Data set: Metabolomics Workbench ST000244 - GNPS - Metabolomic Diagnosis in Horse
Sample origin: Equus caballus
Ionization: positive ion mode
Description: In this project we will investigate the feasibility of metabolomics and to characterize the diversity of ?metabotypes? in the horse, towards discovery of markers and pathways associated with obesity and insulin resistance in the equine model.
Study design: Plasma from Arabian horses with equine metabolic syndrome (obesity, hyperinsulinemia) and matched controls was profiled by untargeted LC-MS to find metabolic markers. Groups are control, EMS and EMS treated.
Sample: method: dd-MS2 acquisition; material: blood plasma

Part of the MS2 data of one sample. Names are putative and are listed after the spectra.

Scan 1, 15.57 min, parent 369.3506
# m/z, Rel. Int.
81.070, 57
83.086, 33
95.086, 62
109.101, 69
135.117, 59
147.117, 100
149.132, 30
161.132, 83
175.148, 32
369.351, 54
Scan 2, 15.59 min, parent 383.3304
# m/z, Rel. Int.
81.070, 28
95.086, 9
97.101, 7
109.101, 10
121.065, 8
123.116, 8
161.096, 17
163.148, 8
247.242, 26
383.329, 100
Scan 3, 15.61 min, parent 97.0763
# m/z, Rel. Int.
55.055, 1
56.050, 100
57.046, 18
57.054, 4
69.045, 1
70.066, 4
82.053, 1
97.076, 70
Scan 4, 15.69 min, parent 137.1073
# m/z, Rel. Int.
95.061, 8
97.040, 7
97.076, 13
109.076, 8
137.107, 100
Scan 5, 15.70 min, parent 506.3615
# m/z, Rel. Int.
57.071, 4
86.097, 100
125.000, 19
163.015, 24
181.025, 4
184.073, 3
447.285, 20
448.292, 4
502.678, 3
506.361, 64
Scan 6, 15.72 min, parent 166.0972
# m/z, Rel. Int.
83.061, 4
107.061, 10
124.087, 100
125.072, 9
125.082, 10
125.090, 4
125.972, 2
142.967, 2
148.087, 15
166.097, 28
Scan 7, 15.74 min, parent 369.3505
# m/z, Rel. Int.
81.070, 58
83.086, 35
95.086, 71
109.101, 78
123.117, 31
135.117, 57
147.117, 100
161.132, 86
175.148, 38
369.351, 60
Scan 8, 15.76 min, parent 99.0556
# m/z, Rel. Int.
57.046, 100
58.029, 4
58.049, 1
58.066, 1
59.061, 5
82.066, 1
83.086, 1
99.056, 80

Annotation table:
1 (369.3506): Composition C27H45+; not identified further. Likely class: Steroids and steroid derivatives.
Peaks:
  81.070 = C6H9+
  83.086 = C6H11+
  95.086 = C7H11+
  109.101 = C8H13+
  135.117 = C10H15+
  147.117 = C11H15+
  149.132 = C11H17+
  161.132 = C12H17+
  175.148 = C13H19+
  369.351 = C27H45+ (precursor)
2 (383.3304): C27H42O, [M+H]+: Cholest-4,6-Dien-3-One or an isomer (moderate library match). C1CC2C(C=CC3=CC(=O)CCC32C)C2CCC(C(C)CCCC(C)C)C12C Could also be CC(C)CCCC(C)C1CCC2C3=CC=C4CC(=O)CCC4(C)C3CCC21C.
Peaks:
  81.070 = C6H9+
  95.086 = C7H11+
  109.101 = C8H13+
  123.116 = C9H15+
  161.096 = C11H13O+
  163.148 = C12H19+
  247.242 = C18H31+
  383.329 = C27H43O+ (precursor)
3 (97.0763): Composition C5H9N2+; not identified further. Likely class: Azoles.
Peaks:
  56.050 = C3H6N+ (loss of C2H3N)
  57.046 = C2H5N2+ (loss of C3H4)
  97.076 = C5H9N2+ (precursor)
4 (137.1073): Likely formula C8H12N2 ([M+H]+, ion C8H13N2+).
Candidates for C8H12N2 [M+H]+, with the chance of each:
  24% 3,5-dimethyl-1-prop-2-enylpyrazole, C=CCn1nc(C)cc1C
  6% 1-[(Z)-prop-1-enyl]-2,3-dihydropyridin-6-imine, CC=CN1CCC=CC1=N
  5% 1-cyclopropyl-4-ethylpyrazole, CCc1cnn(C2CC2)c1
  65% something else
Peaks:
  95.061 = C5H7N2+ (loss of C3H6)
  97.076 = C5H9N2+ (loss of C3H4)
  109.076 = C6H9N2+ (loss of C2H4)
  137.107 = C8H13N2+ (precursor)
5 (506.3615): Composition C26H53NO6P+; not identified further. Likely class: Glycerophospholipids.
Peaks:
  86.097 = C5H12N+
  125.000 = C2H6O4P+
  163.015 = C5H8O4P+
  506.361 = C26H53NO6P+ (precursor)
6 (166.0972): Likely formula C8H11N3O ([M+H]+, ion C8H12N3O+).
Candidates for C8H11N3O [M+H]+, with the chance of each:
  9% N-(2,5-dimethylpyrimidin-4-yl)acetamide, CC(=O)Nc1nc(C)ncc1C (in silico)
  4% CC(=O)Nc1cnc(C)nc1C (in silico)
  4% CC(=O)Nc1nc(C)cnc1C (in silico)
  83% something else
Peaks:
  83.061 = C4H7N2+ (loss of C4H5NO)
  107.061 = C6H7N2+ (loss of C2H5NO)
  124.087 = C6H10N3+ (loss of C2H2O)
  125.072 = C6H9N2O+ (loss of C2H3N)
  148.087 = C8H10N3+ (loss of H2O)
  166.097 = C8H12N3O+ (precursor)
7 (369.3505): Composition C27H45+; not identified further. Likely class: Steroids and steroid derivatives.
Peaks:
  81.070 = C6H9+
  83.086 = C6H11+
  95.086 = C7H11+
  109.101 = C8H13+
  123.117 = C9H15+
  135.117 = C10H15+
  147.117 = C11H15+
  161.132 = C12H17+
  175.148 = C13H19+
  369.351 = C27H45+ (precursor)
8 (99.0556): Likely formula C4H6N2O ([M+H]+, ion C4H7N2O+).
Candidates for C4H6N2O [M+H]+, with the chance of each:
  15% 3,5-dimethyl-1,2,4-oxadiazole, Cc1noc(C)n1
  85% something else
Peaks:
  57.046 = C2H5N2+ (loss of C2H2O)
  58.029 = C2H4NO+ (loss of C2H3N)
  99.056 = C4H7N2O+ (precursor)
